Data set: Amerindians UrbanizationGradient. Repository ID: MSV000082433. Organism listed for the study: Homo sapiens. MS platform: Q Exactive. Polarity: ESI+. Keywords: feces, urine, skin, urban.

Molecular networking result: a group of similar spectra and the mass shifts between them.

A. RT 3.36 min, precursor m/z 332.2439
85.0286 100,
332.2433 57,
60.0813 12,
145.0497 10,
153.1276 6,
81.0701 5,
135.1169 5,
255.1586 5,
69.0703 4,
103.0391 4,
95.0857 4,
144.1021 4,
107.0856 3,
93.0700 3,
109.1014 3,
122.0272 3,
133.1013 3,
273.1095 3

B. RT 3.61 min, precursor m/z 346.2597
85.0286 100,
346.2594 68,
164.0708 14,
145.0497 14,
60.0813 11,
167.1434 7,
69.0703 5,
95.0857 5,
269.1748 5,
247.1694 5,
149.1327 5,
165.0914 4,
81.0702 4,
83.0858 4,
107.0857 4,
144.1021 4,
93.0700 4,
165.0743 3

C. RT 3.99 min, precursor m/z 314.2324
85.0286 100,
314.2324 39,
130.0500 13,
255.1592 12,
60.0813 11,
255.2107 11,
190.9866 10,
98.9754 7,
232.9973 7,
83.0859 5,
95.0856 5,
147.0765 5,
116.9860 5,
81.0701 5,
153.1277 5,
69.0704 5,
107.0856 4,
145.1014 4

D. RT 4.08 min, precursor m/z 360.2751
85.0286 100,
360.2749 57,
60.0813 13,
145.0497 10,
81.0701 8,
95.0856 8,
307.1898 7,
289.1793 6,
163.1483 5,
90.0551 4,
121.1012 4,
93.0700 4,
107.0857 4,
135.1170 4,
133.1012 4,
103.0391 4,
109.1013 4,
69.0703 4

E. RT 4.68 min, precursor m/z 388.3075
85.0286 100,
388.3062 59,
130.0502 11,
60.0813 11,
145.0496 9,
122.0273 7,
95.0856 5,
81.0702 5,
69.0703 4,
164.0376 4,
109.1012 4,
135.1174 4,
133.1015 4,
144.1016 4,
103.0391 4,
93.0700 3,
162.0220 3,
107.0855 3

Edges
A to E: +56.0636, +C4H8
A to B: +14.0158, +CH2
A to D: +28.0312, +C2H4
C to A: +18.0115, +H2O

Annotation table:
E: Lipid: CAR 14:0;O (C21H41NO5, [M+H]+). The places of the oxygens and of any double bond are not determined.
A: [M+H]+ of CAR 10:0;O, C17H33NO5 (rule-based lipid annotation). Only the carbons, unsaturation and extra oxygens of the chain are known.
B: CAR 11:0;O, C18H35NO5, [M+H]+; acylcarnitine by its class-specific fragments.
D: CAR 12:0;O, C19H37NO5, [M+H]+; acylcarnitine by its class-specific fragments.
C: [M+H]+ of CAR 10:1, C17H31NO4 (rule-based lipid annotation).
